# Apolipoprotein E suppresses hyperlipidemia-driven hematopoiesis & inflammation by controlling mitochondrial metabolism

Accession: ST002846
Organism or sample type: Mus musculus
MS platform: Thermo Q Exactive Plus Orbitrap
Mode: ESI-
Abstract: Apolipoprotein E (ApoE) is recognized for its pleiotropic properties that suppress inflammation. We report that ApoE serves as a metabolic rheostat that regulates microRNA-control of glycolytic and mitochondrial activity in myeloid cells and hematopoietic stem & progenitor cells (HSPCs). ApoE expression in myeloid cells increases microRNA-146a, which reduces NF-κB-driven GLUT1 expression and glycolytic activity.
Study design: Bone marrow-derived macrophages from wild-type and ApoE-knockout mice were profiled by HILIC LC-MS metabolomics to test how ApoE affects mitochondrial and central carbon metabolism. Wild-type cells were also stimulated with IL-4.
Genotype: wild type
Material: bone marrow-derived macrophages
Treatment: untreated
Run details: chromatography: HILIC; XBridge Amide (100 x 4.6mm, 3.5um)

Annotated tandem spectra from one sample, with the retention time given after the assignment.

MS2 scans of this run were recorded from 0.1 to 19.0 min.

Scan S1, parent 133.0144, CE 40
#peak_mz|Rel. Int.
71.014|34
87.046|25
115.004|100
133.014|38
Ion formula C4H5O5-; adduct and structure open. RT = 7.91 min.
Annotated peaks: 71.014 C3H3O2- loss of CH2O3 | 115.004 C4H3O4- loss of H2O | 133.014 C4H5O5- precursor

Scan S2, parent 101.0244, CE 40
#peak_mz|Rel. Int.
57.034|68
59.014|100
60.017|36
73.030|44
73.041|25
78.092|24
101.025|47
Ion formula C4H5O3-; adduct and structure open. RT = 0.44 min.
Annotated peaks: 57.034 C3H5O- loss of CO2 | 59.014 C2H3O2- loss of C2H2O | 73.030 C3H5O2- loss of CO | 101.025 C4H5O3- precursor

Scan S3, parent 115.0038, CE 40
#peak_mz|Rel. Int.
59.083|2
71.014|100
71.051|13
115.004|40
Ion formula C4H3O4-; adduct and structure open. RT = 3.69 min.
Annotated peaks: 71.014 C3H3O2- loss of CO2 | 115.004 C4H3O4- precursor

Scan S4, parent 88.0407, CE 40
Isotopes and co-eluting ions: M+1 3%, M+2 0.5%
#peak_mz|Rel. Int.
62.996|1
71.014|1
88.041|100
Ion formula C3H6NO2-; adduct and structure open. May be an in-source fragment. RT = 0.29 min.
Annotated peaks: 71.014 C3H3O2- loss of NH3 | 88.041 C3H6NO2- precursor

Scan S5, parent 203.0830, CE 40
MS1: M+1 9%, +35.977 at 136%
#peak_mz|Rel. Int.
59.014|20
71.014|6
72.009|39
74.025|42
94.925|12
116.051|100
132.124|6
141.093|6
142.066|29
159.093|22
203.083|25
Putatively Tryptophan (C11H12N2O2, [M-H]-): NC(Cc1c[nH]c2ccccc12)C(=O)O. Class: Organoheterocyclic compounds > Indoles and derivatives. RT = 7.32 min.
Annotated peaks: 72.009 C2H2NO2- loss of C9H9N | 74.025 C2H4NO2- glycinate | 116.051 C8H6N- loss of C3H5NO2 | 142.066 C10H8N- loss of CH3NO2 | 159.093 C10H11N2- loss of CO2 | 203.083 C11H11N2O2- precursor

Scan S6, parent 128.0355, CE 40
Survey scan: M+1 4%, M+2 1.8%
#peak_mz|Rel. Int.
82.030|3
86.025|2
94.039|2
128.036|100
Ion formula C5H6NO3-; adduct and structure open. RT = 0.92 min.
Annotated peaks: 82.030 C4H4NO- loss of CH2O2 | 86.025 C3H4NO2- loss of C2H2O | 128.036 C5H6NO3- precursor

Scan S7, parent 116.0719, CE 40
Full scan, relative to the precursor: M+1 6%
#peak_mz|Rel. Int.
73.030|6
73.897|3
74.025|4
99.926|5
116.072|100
Ion formula C5H10NO2-; adduct and structure open. RT = 4.44 min.
Annotated peaks: 73.030 C3H5O2- loss of C2H5N | 74.025 C2H4NO2- loss of C3H6 | 116.072 C5H10NO2- precursor

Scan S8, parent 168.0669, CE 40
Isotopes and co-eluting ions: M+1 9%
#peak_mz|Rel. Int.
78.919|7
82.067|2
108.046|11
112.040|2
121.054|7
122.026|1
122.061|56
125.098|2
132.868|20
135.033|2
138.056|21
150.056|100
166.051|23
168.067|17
[M-H]-, C8H11NO3, Oc1c(C)ncc(CO)c1CO, pyridoxine [level 2]. Class: Organoheterocyclic compounds > Pyridines and derivatives. RT = 5.26 min.
Annotated peaks: 108.046 C6H6NO- loss of C2H4O2 | 122.061 C7H8NO- loss of CH2O2 | 138.056 C7H8NO2- loss of CH2O | 150.056 C8H8NO2- loss of H2O | 168.067 C8H10NO3- precursor

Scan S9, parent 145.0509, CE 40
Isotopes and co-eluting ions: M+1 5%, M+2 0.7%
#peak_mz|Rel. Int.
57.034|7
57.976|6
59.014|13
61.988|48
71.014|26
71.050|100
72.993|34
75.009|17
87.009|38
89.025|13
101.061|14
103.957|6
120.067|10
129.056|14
Ion formula C6H9O4-; adduct and structure open. RT = 6.38 min.
Annotated peaks: 57.034 C3H5O- loss of C3H4O3 | 59.014 C2H3O2- loss of C4H6O2 | 71.014 C3H3O2- loss of C3H6O2 | 71.050 C4H7O- loss of C2H2O3 | 72.993 C2HO3- loss of C4H8O | 75.009 C2H3O3- loss of C4H6O | 87.009 C3H3O3- loss of C3H6O | 89.025 C3H5O3- loss of C3H4O | 101.061 C5H9O2- loss of CO2

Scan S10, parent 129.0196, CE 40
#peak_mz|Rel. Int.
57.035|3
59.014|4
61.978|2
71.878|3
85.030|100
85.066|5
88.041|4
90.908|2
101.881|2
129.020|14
Ion C5H5O4-, likely [M-H]- of C5H6O4; structure open. RT = 5.78 min.
Annotated peaks: 59.014 C2H3O2- loss of C3H2O2 | 85.030 C4H5O2- loss of CO2 | 129.020 C5H5O4- precursor
Chance of each structure for C5H6O4 [M-H]-: Itaconic acid, C=C(CC(=O)O)C(=O)O: 0.20 | 3-hydroxy-4-oxopent-2-enoic acid, CC(=O)C(O)=CC(=O)O: 0.04 | not listed: 0.76

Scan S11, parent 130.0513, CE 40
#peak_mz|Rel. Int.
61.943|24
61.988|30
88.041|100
Ion formula C5H8NO3-; adduct and structure open. RT = 0.47 min.
Annotated peaks: 88.041 C3H6NO2- loss of C2H2O

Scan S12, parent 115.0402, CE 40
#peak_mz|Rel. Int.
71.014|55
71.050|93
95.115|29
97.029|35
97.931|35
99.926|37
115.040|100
Ion formula C5H7O3-; adduct and structure open. RT = 2.80 min.
Annotated peaks: 71.014 C3H3O2- loss of C2H4O | 71.050 C4H7O- loss of CO2 | 97.029 C5H5O2- loss of H2O | 115.040 C5H7O3- precursor

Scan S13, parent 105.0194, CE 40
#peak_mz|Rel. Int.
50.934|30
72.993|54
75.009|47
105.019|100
Ion formula C3H5O4-; adduct and structure open. RT = 0.52 min.
Annotated peaks: 72.993 C2HO3- loss of CH4O | 75.009 C2H3O3- loss of CH2O | 105.019 C3H5O4- precursor

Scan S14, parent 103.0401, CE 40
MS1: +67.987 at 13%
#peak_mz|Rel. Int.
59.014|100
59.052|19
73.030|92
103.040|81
Ion formula C4H7O3-; adduct and structure open. RT = 0.64 min.
Annotated peaks: 59.014 C2H3O2- loss of C2H4O | 73.030 C3H5O2- loss of CH2O | 103.040 C4H7O3- precursor

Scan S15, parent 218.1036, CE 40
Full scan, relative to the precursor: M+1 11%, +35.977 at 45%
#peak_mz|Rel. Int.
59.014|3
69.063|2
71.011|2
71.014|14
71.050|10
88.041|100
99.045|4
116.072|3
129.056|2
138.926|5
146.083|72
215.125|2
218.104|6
Neutral formula C9H17NO5 ([M-H]-); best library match pantothenic acid, SMILES CC(C)(CO)C(O)C(=O)NCCC(=O)O. Class: Organic oxygen compounds > Organooxygen compounds. RT = 8.14 min.
Annotated peaks: 59.014 C2H3O2- acetate or sugar cross-ring ion | 71.014 C3H3O2- loss of C6H13NO3 | 71.050 C4H7O- loss of C5H9NO4 | 88.041 C3H6NO2- loss of C6H10O3 | 99.045 C5H7O2- loss of C4H9NO3 | 116.072 C5H10NO2- loss of C4H6O3 | 129.056 C6H9O3- loss of C3H7NO2 | 146.083 C6H12NO3- loss of C3H4O2 | 218.104 C9H16NO5- precursor

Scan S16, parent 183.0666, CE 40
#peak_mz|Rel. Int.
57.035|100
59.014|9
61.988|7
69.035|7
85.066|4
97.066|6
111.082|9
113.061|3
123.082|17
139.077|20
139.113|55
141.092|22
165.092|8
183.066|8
Ion formula C9H11O4-; adduct and structure open. RT = 5.01 min.
Annotated peaks: 57.035 C3H5O- loss of C6H6O3 | 59.014 C2H3O2- loss of C7H8O2 | 69.035 C4H5O- loss of C5H6O3 | 97.066 C6H9O- loss of C3H2O3 | 111.082 C7H11O- loss of C2O3 | 139.077 C8H11O2- loss of CO2 | 183.066 C9H11O4- precursor

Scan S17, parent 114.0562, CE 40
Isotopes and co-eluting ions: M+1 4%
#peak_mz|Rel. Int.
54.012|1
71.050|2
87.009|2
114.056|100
Ion formula C5H8NO2-; adduct and structure open. RT = 2.57 min.
Annotated peaks: 71.050 C4H7O- loss of HNCO | 114.056 C5H8NO2- precursor

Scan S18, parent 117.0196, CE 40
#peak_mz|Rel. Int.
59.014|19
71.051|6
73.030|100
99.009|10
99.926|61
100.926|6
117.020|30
Ion formula C4H5O4-; adduct and structure open. RT = 3.55 min.
Annotated peaks: 59.014 C2H3O2- loss of C2H2O2 | 73.030 C3H5O2- loss of CO2 | 99.009 C4H3O3- loss of H2O | 117.020 C4H5O4- precursor

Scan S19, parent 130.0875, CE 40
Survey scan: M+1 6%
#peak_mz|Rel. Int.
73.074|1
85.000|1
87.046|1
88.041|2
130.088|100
Ion formula C6H12NO2-; adduct and structure open. RT = 0.49 min.
Annotated peaks: 87.046 C4H7O2- loss of C2H5N | 88.041 C3H6NO2- loss of C3H6 | 130.088 C6H12NO2- precursor
